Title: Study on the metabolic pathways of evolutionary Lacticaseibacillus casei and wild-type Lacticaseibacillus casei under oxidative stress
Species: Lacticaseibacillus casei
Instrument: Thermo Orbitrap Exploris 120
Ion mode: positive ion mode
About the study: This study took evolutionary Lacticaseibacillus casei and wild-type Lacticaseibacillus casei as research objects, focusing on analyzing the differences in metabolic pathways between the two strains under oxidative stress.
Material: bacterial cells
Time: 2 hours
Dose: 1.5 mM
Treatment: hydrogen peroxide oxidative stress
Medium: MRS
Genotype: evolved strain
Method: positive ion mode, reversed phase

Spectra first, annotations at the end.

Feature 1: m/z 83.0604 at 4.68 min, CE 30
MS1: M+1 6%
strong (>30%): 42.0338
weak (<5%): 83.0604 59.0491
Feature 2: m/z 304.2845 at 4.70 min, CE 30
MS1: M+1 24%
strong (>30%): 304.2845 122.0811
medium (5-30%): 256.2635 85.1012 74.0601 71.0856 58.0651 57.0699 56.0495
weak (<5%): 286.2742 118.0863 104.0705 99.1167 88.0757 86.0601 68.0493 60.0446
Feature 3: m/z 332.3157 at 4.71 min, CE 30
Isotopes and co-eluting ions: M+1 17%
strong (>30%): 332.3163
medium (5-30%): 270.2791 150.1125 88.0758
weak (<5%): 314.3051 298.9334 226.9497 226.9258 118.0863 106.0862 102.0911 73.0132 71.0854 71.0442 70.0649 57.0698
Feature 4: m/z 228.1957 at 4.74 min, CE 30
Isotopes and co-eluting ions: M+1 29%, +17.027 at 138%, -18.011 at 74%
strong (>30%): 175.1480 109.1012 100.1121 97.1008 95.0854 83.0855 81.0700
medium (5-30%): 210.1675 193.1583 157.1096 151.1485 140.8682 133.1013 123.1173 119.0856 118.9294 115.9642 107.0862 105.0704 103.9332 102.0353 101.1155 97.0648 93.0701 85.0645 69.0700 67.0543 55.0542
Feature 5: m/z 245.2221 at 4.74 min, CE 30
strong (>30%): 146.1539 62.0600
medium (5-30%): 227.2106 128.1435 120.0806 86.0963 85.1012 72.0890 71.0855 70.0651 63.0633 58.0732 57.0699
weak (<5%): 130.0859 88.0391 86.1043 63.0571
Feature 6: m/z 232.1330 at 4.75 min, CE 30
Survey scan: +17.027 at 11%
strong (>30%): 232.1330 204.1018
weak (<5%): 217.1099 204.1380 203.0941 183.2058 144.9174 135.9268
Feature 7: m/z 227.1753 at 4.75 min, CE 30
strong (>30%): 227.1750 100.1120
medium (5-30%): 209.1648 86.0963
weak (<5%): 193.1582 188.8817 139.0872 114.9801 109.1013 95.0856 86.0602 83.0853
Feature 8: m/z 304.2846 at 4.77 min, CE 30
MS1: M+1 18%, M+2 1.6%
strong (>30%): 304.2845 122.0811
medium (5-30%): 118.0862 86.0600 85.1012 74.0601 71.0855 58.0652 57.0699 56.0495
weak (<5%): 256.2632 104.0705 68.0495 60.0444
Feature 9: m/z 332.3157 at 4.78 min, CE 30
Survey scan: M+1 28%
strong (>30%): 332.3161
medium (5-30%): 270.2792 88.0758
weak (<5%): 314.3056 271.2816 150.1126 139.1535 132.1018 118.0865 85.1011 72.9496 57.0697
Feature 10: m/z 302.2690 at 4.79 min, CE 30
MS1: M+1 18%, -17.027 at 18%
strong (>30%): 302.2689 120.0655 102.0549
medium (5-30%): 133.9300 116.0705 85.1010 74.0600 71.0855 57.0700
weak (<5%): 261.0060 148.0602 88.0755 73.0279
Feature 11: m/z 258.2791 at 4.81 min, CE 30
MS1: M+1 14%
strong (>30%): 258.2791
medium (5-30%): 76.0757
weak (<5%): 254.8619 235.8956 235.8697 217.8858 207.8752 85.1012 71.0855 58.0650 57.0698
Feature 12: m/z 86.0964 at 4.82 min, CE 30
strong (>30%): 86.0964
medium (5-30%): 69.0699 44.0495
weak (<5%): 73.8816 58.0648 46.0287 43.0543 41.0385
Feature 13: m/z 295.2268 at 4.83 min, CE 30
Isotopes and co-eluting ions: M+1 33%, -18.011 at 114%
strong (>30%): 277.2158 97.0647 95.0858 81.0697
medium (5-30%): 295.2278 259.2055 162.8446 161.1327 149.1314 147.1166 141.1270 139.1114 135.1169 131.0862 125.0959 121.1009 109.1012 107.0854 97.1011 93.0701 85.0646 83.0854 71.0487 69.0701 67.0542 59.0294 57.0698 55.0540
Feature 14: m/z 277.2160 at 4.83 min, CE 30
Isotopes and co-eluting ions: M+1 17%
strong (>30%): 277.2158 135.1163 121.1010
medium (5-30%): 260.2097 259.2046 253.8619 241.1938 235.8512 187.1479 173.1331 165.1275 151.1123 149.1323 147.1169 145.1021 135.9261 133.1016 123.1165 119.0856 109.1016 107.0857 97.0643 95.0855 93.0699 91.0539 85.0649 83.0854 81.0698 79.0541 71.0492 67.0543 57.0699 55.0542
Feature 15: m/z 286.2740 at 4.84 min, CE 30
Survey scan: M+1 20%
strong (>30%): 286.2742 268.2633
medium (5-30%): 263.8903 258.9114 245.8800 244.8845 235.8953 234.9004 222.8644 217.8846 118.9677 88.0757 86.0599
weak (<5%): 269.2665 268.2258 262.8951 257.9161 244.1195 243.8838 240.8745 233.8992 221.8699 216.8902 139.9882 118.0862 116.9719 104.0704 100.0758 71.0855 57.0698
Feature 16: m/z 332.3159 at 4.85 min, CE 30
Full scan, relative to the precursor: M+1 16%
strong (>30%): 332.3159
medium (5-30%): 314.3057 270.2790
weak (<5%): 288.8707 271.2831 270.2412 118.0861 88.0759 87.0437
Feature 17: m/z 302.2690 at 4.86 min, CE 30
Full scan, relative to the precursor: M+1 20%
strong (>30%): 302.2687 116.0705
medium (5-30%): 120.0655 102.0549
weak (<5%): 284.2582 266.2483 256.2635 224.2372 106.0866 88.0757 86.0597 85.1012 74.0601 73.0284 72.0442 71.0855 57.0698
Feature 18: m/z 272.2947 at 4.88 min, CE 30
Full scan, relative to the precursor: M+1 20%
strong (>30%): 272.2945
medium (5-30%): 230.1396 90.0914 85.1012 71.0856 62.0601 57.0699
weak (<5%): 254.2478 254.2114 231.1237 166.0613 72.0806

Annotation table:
1 (83.0604): Ion formula C4H7N2+; adduct and structure open.
Peaks:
- 83.0604 C4H7N2+ (precursor)
- 42.0338 C2H4N+ (C2H3N lost)
2 (304.2845): Ion formula C17H38NO3+; adduct and structure open.
Peaks:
- 304.2845 C17H38NO3+ (precursor)
- 256.2635 C16H34NO+ (CH4O2 lost)
- 122.0811 C4H12NO3+
- 118.0863 C5H12NO2+
- 88.0757 C4H10NO+
- 86.0601 C4H8NO+
- 85.1012 C6H13+
- 74.0601 C3H8NO+
- 71.0856 C5H11+
- 58.0651 C3H8N+
- 57.0699 C4H9+
- 56.0495 C3H6N+
3 (332.3157): C19H42NO3+; most likely C19H41NO3 as [M+H]+. No structure assigned. Class: Organonitrogen compounds.
Peaks:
- 332.3163 C19H42NO3+ (precursor)
- 314.3051 C19H40NO2+ (H2O lost)
- 270.2791 C17H36NO+ (C2H6O2 lost)
- 150.1125 C6H16NO3+
- 118.0863 C5H12NO2+
- 106.0862 C4H12NO2+
- 102.0911 C5H12NO+
- 88.0758 C4H10NO+
- 71.0854 C5H11+
- 70.0649 C4H8N+
- 57.0698 C4H9+
Candidates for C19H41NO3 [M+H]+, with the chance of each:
- CCCCCCCCCCCCCN(CCO)CCOCCO (in silico) (20%)
- other (80%)
4 (228.1957): Ion formula C13H26NO2+; adduct and structure open.
Peaks:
- 193.1583 C13H21O+ (H2O + NH3 lost)
- 175.1480 C13H19+ (2 H2O + NH3 lost)
- 151.1485 C11H19+ (C2H7NO2 lost)
- 133.1013 C10H13+ (C3H13NO2 lost)
- 123.1173 C9H15+
- 119.0856 C9H11+
- 109.1012 C8H13+
- 107.0862 C8H11+
- 105.0704 C8H9+
- 100.1121 C6H14N+
- 97.1008 C7H13+
- 97.0648 C6H9O+
- 95.0854 C7H11+
- 93.0701 C7H9+
- 85.0645 C5H9O+
- 83.0855 C6H11+
- 81.0700 C6H9+
- 69.0700 C5H9+
- 67.0543 C5H7+
- 55.0542 C4H7+
5 (245.2221): Ion formula C13H29N2O2+; adduct and structure open. Another ion of the same compound would help confirm this.
Peaks:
- 146.1539 C8H20NO+ (C5H9NO lost)
- 128.1435 C8H18N+
- 120.0806 C8H10N+
- 86.0963 C5H12N+
- 85.1012 C6H13+
- 71.0855 C5H11+
- 70.0651 C4H8N+
- 62.0600 C2H8NO+
- 57.0699 C4H9+
6 (232.1330): Ion formula C14H18NO2+; adduct and structure open.
Peaks:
- 232.1330 C14H18NO2+ (precursor)
- 204.1018 C12H14NO2+ (C2H4 lost)
7 (227.1753): Ion formula C12H23N2O2+; adduct and structure open.
Peaks:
- 227.1750 C12H23N2O2+ (precursor)
- 209.1648 C12H21N2O+ (H2O lost)
- 100.1120 C6H14N+
- 95.0856 C7H11+
- 86.0963 C5H12N+
- 86.0602 C4H8NO+
- 83.0853 C6H11+
8 (304.2846): Ion formula C17H38NO3+; adduct and structure open.
Peaks:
- 304.2845 C17H38NO3+ (precursor)
- 256.2632 C16H34NO+ (CH4O2 lost)
- 122.0811 C4H12NO3+
- 118.0862 C5H12NO2+
- 86.0600 C4H8NO+
- 85.1012 C6H13+
- 74.0601 C3H8NO+
- 71.0855 C5H11+
- 58.0652 C3H8N+
- 57.0699 C4H9+
- 56.0495 C3H6N+
9 (332.3157): C19H42NO3+; most likely C19H41NO3 as [M+H]+. No structure assigned. Class: Organonitrogen compounds.
Peaks:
- 332.3161 C19H42NO3+ (precursor)
- 314.3056 C19H40NO2+ (H2O lost)
- 270.2792 C17H36NO+ (C2H6O2 lost)
- 150.1126 C6H16NO3+
- 132.1018 C6H14NO2+
- 118.0865 C5H12NO2+
- 88.0758 C4H10NO+
- 85.1011 C6H13+
- 57.0697 C4H9+
Candidates, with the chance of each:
- CCCCCCCCCCCCCN(CCO)CCOCCO as [M+H]+ (in silico) (19%)
- tris(2-hydroxyethyl)-tridecylazanium, CCCCCCCCCCCCC[N+](CCO)(CCO)CCO as [M]+ (8%)
- other (73%)
10 (302.2690): C17H36NO3+; most likely C17H35NO3 as [M+H]+. No structure assigned.
Peaks:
- 302.2689 C17H36NO3+ (precursor)
- 120.0655 C4H10NO3+
- 116.0705 C5H10NO2+
- 102.0549 C4H8NO2+
- 85.1010 C6H13+
- 74.0600 C3H8NO+
- 71.0855 C5H11+
- 57.0700 C4H9+
11 (258.2791): Ion formula C16H36NO+; adduct and structure open.
Peaks:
- 258.2791 C16H36NO+ (precursor)
- 85.1012 C6H13+
- 76.0757 C3H10NO+
- 71.0855 C5H11+
- 58.0650 C3H8N+
- 57.0698 C4H9+
12 (86.0964): Ion formula C5H12N+; adduct and structure open.
Peaks:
- 86.0964 C5H12N+ (precursor)
- 69.0699 C5H9+ (NH3 lost)
- 58.0648 C3H8N+ (C2H4 lost)
- 44.0495 C2H6N+ (C3H6 lost)
- 43.0543 C3H7+ (C2H5N lost)
- 41.0385 C3H5+ (C2H7N lost)
13 (295.2268): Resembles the [M+H-H2O]+ spectrum of FA 18:1;O2 (m/z 297.2424); the precursor differs by -H2. Ion formula C18H31O3+. Treat the relationship as a lead only.
Peaks:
- 295.2278 C18H31O3+ (precursor)
- 277.2158 C18H29O2+ (H2O lost)
- 259.2055 C18H27O+ (2 H2O lost)
- 161.1327 C12H17+
- 147.1166 C11H15+
- 139.1114 C9H15O+
- 135.1169 C10H15+
- 131.0862 C10H11+
- 125.0959 C8H13O+
- 121.1009 C9H13+
- 109.1012 C8H13+
- 107.0854 C8H11+
- 97.1011 C7H13+
- 97.0647 C6H9O+
- 95.0858 C7H11+
- 93.0701 C7H9+
- 85.0646 C5H9O+
- 83.0854 C6H11+
- 81.0697 C6H9+
- 71.0487 C4H7O+
- 69.0701 C5H9+
- 67.0542 C5H7+
- 57.0698 C4H9+
- 55.0540 C4H7+
14 (277.2160): Ion formula C18H29O2+; adduct and structure open. Class: Fatty Acyls.
Peaks:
- 277.2158 C18H29O2+ (precursor)
- 259.2046 C18H27O+ (H2O lost)
- 187.1479 C14H19+ (C4H10O2 lost)
- 173.1331 C13H17+
- 165.1275 C11H17O+
- 151.1123 C10H15O+
- 149.1323 C11H17+
- 147.1169 C11H15+
- 145.1021 C11H13+
- 135.1163 C10H15+
- 133.1016 C10H13+
- 123.1165 C9H15+
- 121.1010 C9H13+
- 119.0856 C9H11+
- 109.1016 C8H13+
- 107.0857 C8H11+
- 97.0643 C6H9O+
- 95.0855 C7H11+
- 93.0699 C7H9+
- 91.0539 C7H7+
- 85.0649 C5H9O+
- 83.0854 C6H11+
- 81.0698 C6H9+
- 79.0541 C6H7+
- 71.0492 C4H7O+
- 67.0543 C5H7+
- 57.0699 C4H9+
- 55.0542 C4H7+
15 (286.2740): Ion formula C17H36NO2+; adduct and structure open.
Peaks:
- 286.2742 C17H36NO2+ (precursor)
- 268.2633 C17H34NO+ (H2O lost)
- 104.0704 C4H10NO2+
- 88.0757 C4H10NO+
- 86.0599 C4H8NO+
16 (332.3159): C19H42NO3+; most likely C19H41NO3 as [M+H]+. No structure assigned.
Peaks:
- 332.3159 C19H42NO3+ (precursor)
- 314.3057 C19H40NO2+ (H2O lost)
- 270.2790 C17H36NO+ (C2H6O2 lost)
- 88.0759 C4H10NO+
- 87.0437 C4H7O2+
Candidates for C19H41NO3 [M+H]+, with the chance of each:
- CCCCCCCCCCCCCN(CCO)CCOCCO (in silico) (16%)
- other (84%)
17 (302.2690): C17H36NO3+; most likely C17H35NO3 as [M+H]+. No structure assigned.
Peaks:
- 302.2687 C17H36NO3+ (precursor)
- 284.2582 C17H34NO2+ (H2O lost)
- 120.0655 C4H10NO3+
- 116.0705 C5H10NO2+
- 102.0549 C4H8NO2+
- 88.0757 C4H10NO+
- 85.1012 C6H13+
- 74.0601 C3H8NO+
- 71.0855 C5H11+
- 57.0698 C4H9+
18 (272.2947): C17H38NO+; most likely C17H37NO as [M+H]+. No structure assigned.
Peaks:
- 272.2945 C17H38NO+ (precursor)
- 90.0914 C4H12NO+
- 85.1012 C6H13+
- 72.0806 C4H10N+
- 71.0856 C5H11+
- 62.0601 C2H8NO+
- 57.0699 C4H9+
Candidates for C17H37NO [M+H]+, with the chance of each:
- CCCCCCCCCCCCCC(C)NCCO (in silico) (17%)
- other (83%)
